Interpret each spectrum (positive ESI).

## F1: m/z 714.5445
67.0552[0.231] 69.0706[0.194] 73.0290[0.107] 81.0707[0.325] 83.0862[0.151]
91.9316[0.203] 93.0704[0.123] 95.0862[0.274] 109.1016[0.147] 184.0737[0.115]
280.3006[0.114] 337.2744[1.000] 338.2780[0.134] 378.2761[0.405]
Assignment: Composition C40H77NO7P+; not identified further. Likely class: Glycerophospholipids. Confidence 0.98. RT 789 s.
Peak formulas, by exact mass: 67.0552 = C5H7+; 69.0706 = C5H9+; 73.0290 = C3H5O2+; 81.0707 = C6H9+; 83.0862 = C6H11+; 93.0704 = C7H9+; 95.0862 = C7H11+; 109.1016 = C8H13+; 184.0737 = C5H15NO4P+; 280.3006 = C19H38N+; 337.2744 = C21H37O3+; 378.2761 = C23H38O4+•

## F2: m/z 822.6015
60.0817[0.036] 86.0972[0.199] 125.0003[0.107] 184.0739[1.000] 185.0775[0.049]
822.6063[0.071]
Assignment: Composition C45H86NNaO8P+; not identified further. Likely class: Glycerophospholipids. Another ion of the same compound would help confirm this. Confidence 0.93. RT 764 s.
Peak formulas, by exact mass: 86.0972 = C5H12N+; 822.6063 = C45H86NNaO8P+ precursor

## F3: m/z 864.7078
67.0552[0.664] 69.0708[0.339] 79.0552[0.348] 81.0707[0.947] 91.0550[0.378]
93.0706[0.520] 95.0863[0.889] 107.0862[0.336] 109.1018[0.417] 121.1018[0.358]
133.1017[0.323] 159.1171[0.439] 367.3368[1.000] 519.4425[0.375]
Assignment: Composition C55H94NO6+; not identified further. Likely class: Glycerolipids. Confidence 0.98. RT 911 s.
Peak formulas, by exact mass: 67.0552 = C5H7+; 69.0708 = C5H9+; 79.0552 = C6H7+; 81.0707 = C6H9+; 91.0550 = C7H7+; 93.0706 = C7H9+; 95.0863 = C7H11+; 107.0862 = C8H11+; 109.1018 = C8H13+; 121.1018 = C9H13+; 133.1017 = C10H13+; 159.1171 = C12H15+; 367.3368 = C27H43+; 519.4425 = C33H59O4+

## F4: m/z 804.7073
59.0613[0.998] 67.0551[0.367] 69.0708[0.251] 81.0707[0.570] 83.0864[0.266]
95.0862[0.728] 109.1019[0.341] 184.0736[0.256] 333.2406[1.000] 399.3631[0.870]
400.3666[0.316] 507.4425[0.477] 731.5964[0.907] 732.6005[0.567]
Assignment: Level 3: TG 47:3 | C50H90O6 | [M+NH4]+. RT 938 s.
Peak formulas, by exact mass: 67.0551 = C5H7+; 69.0708 = C5H9+; 81.0707 = C6H9+; 83.0864 = C6H11+; 95.0862 = C7H11+; 109.1019 = C8H13+; 399.3631 = C28H47O+; 507.4425 = C32H59O4+

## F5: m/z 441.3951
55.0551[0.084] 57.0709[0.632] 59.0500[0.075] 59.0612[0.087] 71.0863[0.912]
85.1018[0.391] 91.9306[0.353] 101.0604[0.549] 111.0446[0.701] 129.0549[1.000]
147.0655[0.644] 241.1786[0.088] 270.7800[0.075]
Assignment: Ion C27H53O4+, likely [M+H]+ of C27H52O4; structure open. Likely class: Fatty Acyls. Confidence 0.87. RT 33 s.
Possible structures for C27H52O4 [M+H]+ (probability): 0.14 CCCCCCCCCCCCCOC(=O)CCCCC(=O)OCCCCCCCC (in silico); 0.86 other
Peak formulas, by exact mass: 55.0551 = C4H7+; 57.0709 = C4H9+; 59.0500 = C3H7O+; 71.0863 = C5H11+; 85.1018 = C6H13+; 101.0604 = C5H9O2+; 111.0446 = C6H7O2+; 129.0549 = C6H9O3+; 147.0655 = C6H11O4+

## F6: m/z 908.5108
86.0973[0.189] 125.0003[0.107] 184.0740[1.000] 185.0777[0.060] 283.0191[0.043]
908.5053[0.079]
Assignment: Unassigned. RT 726 s.

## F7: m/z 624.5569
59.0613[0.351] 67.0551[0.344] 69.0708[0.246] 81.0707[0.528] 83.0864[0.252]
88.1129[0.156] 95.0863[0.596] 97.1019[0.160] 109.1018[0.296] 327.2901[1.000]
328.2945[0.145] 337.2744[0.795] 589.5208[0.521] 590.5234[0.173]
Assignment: Composition C38H74NO5+; not identified further. Likely class: Glycerolipids. Confidence 1.00. RT 823 s.
Peak formulas, by exact mass: 67.0551 = C5H7+; 69.0708 = C5H9+; 81.0707 = C6H9+; 83.0864 = C6H11+; 95.0863 = C7H11+; 97.1019 = C7H13+; 109.1018 = C8H13+; 327.2901 = C20H39O3+; 337.2744 = C21H37O3+; 589.5208 = C38H69O4+

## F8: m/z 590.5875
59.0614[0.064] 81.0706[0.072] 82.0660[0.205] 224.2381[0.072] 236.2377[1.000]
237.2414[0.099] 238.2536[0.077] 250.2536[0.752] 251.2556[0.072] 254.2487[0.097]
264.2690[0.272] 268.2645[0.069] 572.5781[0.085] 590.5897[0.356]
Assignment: Composition C39H76NO2+; not identified further. Likely class: Sphingolipids. Confidence 0.98. RT 862 s.
Peak formulas, by exact mass: 81.0706 = C6H9+; 82.0660 = C5H8N+; 224.2381 = C15H30N+; 236.2377 = C16H30N+; 238.2536 = C16H32N+; 250.2536 = C17H32N+; 254.2487 = C16H32NO+; 264.2690 = C18H34N+; 268.2645 = C17H34NO+; 572.5781 = C39H74NO+; 590.5897 = C39H76NO2+ precursor

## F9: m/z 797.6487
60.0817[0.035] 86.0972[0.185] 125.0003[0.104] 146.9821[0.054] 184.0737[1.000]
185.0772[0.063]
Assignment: [M+H]+ of SM 41:3;O2, C46H89N2O6P. Confidence 0.98. RT 794 s.
Peak formulas, by exact mass: 86.0972 = C5H12N+; 125.0003 = C2H6O4P+; 184.0737 = C5H15NO4P+

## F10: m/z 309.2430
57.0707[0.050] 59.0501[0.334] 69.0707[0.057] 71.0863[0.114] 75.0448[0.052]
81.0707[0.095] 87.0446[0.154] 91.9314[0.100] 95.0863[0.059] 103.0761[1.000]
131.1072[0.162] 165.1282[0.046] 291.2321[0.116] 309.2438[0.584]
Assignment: Composition C19H33O3+; not identified further. Confidence 0.98. RT 307 s.
Peak formulas, by exact mass: 57.0707 = C4H9+; 59.0501 = C3H7O+; 69.0707 = C5H9+; 71.0863 = C5H11+; 75.0448 = C3H7O2+; 81.0707 = C6H9+; 87.0446 = C4H7O2+; 95.0863 = C7H11+; 103.0761 = C5H11O2+; 131.1072 = C7H15O2+; 165.1282 = C11H17O+; 291.2321 = C19H31O2+; 309.2438 = C19H33O3+ precursor

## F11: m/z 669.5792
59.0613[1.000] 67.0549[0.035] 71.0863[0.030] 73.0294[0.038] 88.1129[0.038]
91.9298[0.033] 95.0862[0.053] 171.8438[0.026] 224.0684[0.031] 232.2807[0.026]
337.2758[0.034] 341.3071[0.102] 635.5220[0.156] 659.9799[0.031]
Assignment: Composition C39H77N2O6+; not identified further. Another ion of the same compound would help confirm this. Confidence 0.95. RT 766 s.
Peak formulas, by exact mass: 59.0613 = C2H7N2+; 95.0862 = C7H11+; 341.3071 = C21H41O3+

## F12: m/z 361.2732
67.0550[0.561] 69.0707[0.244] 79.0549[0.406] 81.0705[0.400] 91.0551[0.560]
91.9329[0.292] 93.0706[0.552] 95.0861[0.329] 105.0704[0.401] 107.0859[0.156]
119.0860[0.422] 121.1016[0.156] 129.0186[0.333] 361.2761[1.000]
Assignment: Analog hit: Oxandrolone | CC12COC(=O)CC1CCC1C2CCC2(C)C1CCC2(C)O | [M+H]+ | delta +54.0470 | +C4H6. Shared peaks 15, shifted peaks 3. Ion C23H37O3+, neutral C23H36O3. Treat the relationship as a lead only. RT 186 s.
Peak formulas, by exact mass: 67.0550 = C5H7+; 69.0707 = C5H9+; 79.0549 = C6H7+; 81.0705 = C6H9+; 91.0551 = C7H7+; 93.0706 = C7H9+; 95.0861 = C7H11+; 105.0704 = C8H9+; 107.0859 = C8H11+; 119.0860 = C9H11+; 121.1016 = C9H13+; 361.2761 = C23H37O3+ precursor

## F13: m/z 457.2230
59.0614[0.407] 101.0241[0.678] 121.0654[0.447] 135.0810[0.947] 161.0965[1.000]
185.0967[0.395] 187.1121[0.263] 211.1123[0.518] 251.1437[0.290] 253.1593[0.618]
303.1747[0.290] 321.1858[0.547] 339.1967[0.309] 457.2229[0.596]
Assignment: Composition C26H33O7+; not identified further. Likely class: Steroids and steroid derivatives. Confidence 1.00. RT 107 s.
Peak formulas, by exact mass: 101.0241 = C4H5O3+; 121.0654 = C8H9O+; 135.0810 = C9H11O+; 161.0965 = C11H13O+; 185.0967 = C13H13O+; 187.1121 = C13H15O+; 211.1123 = C15H15O+; 251.1437 = C18H19O+; 253.1593 = C18H21O+; 303.1747 = C22H23O+; 321.1858 = C22H25O2+; 339.1967 = C22H27O3+; 457.2229 = C26H33O7+ precursor

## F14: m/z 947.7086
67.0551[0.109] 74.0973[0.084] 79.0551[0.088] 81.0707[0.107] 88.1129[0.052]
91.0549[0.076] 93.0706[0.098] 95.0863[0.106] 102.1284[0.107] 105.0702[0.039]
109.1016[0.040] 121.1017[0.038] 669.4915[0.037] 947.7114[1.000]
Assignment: Ion formula probably C61H96NaO6+. RT 920 s.
Peak formulas, by exact mass: 67.0551 = C5H7+; 79.0551 = C6H7+; 81.0707 = C6H9+; 91.0549 = C7H7+; 93.0706 = C7H9+; 95.0863 = C7H11+; 105.0702 = C8H9+; 109.1016 = C8H13+; 121.1017 = C9H13+; 947.7114 = C61H96NaO6+ precursor

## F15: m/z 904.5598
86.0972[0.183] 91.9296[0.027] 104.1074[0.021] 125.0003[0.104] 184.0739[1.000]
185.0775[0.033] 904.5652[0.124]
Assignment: Unassigned. RT 576 s.

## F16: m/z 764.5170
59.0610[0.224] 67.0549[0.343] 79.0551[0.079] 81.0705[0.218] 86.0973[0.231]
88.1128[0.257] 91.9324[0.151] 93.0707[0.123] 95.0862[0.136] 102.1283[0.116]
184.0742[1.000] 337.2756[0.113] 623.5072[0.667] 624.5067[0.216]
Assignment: Ion C43H75NO8P+, likely [M+H]+ of C43H74NO8P; structure open. Likely class: Glycerophospholipids. Confidence 0.95. RT 696 s.
Peak formulas, by exact mass: 67.0549 = C5H7+; 79.0551 = C6H7+; 81.0705 = C6H9+; 86.0973 = C5H12N+; 88.1128 = C5H14N+; 93.0707 = C7H9+; 95.0862 = C7H11+; 102.1283 = C6H16N+; 184.0742 = C5H15NO4P+; 337.2756 = C21H37O3+; 623.5072 = C41H67O4+

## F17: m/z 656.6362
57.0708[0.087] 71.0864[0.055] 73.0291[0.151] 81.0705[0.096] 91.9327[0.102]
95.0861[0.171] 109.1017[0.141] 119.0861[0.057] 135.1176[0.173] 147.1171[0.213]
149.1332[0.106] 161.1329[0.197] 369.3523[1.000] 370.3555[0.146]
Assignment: CE 17:0, C44H78O2, [M+NH4]+; cholesteryl ester by its class-specific fragments. RT 1047 s.
Peak formulas, by exact mass: 57.0708 = C4H9+; 71.0864 = C5H11+; 73.0291 = C3H5O2+; 81.0705 = C6H9+; 95.0861 = C7H11+; 109.1017 = C8H13+; 119.0861 = C9H11+; 135.1176 = C10H15+; 147.1171 = C11H15+; 149.1332 = C11H17+; 161.1329 = C12H17+; 369.3523 = C27H45+

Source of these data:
Sample origin: Homo sapiens
Acquired on: Q-Exactive
Preparation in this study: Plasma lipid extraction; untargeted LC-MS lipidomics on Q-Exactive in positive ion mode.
Material: plasma
Method: positive mode LC-MS, Q-Exactive
Clinical group: early-stage lung cancer
Dataset: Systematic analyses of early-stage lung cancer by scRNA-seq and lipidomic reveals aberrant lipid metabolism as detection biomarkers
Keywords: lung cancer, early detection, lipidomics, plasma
